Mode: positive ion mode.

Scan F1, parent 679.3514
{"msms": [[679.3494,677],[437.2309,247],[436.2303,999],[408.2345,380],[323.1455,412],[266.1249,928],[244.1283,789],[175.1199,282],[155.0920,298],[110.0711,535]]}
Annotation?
Likely formula C29H46N10O9 ([M+H]+, ion C29H47N10O9+). Class: Polypeptides. RT = 3.5 min.
Peaks:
- 110.0711 C5H8N3+
- 155.0920 C6H11N4O+
- 244.1283 C10H18N3O4+
- 266.1249 C11H16N5O3+
- 679.3494 C29H47N10O9+ precursor
Possible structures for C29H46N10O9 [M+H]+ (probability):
- 0.46 CC(C)CC(NC(=O)CNC(=O)C(CCC(N)=O)NC(=O)C(N)Cc1cnc[nH]1)C(=O)N1CCCC1C(=O)NC(CCC(N)=O)C(=O)O
- 0.05 CCC(C)C(NC(=O)CNC(=O)C(CCC(N)=O)NC(=O)C(N)Cc1cnc[nH]1)C(=O)N1CCCC1C(=O)NC(CCC(N)=O)C(=O)O (in silico)
- 0.49 not listed

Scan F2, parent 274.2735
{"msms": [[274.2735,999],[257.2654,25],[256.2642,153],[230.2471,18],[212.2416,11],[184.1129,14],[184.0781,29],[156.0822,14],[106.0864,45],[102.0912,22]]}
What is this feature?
Composition C16H36NO2+; not identified further. Class: Fatty Acyls. RT = 6.2 min.
Peaks:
- 230.2471 C14H32NO+ (C2H4O lost)
- 256.2642 C16H34NO+ (H2O lost)
- 274.2735 C16H36NO2+ precursor

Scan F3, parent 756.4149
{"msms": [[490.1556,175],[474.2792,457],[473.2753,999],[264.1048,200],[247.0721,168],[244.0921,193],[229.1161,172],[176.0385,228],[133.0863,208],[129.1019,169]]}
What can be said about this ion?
Formula only (level 4): C41H51F2N9O3, [M+H]+. RT = 7.3 min.
Peaks:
- 129.1019 C6H13N2O+
- 244.0921 C15H12F2N+
- 247.0721 C13H7N6+
- 264.1048 C12H12F2N5+
- 490.1556 C23H18F2N9O2+

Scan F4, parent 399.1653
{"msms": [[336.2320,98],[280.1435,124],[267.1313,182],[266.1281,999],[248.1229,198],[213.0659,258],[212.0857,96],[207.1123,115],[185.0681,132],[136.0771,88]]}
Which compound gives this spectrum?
Likely formula C20H22N4O5 ([M+H]+, ion C20H23N4O5+). Class: Carboxylic acids and derivatives. RT = 8.3 min.
Peaks:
- 185.0681 C8H11NO4+•
- 207.1123 C11H15N2O2+ (C9H8N2O3 lost)
- 213.0659 C12H9N2O2+ (C8H14N2O3 lost)
- 266.1281 C16H16N3O+ (C4H7NO4 lost)
- 280.1435 C17H18N3O+ (C3H5NO4 lost)
Possible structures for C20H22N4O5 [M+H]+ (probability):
- 0.22 CC(C)C(NC(=O)c1cc2c(cn1)[nH]c1ccccc12)C(=O)NC(CO)C(=O)O (in silico)
- 0.78 not listed

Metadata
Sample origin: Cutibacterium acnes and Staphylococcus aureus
MS platform: maXis
Study design: Monocultures and cocultures of the skin bacteria Cutibacterium acnes and Staphylococcus aureus were grown anaerobically in BHI medium with XAD16 resin. The study asks how coculture changes the secreted metabolite profile compared with monocultures and medium controls.
Sample metadata: setting: anaerobic; medium: BHI with XAD16; method: C18 reversed phase, maXis Q-TOF, ESI positive; treatment: coculture; extract: methanol-water (4:1); material: culture XAD16 extract; strain: KPA171202 and JE2
Dataset: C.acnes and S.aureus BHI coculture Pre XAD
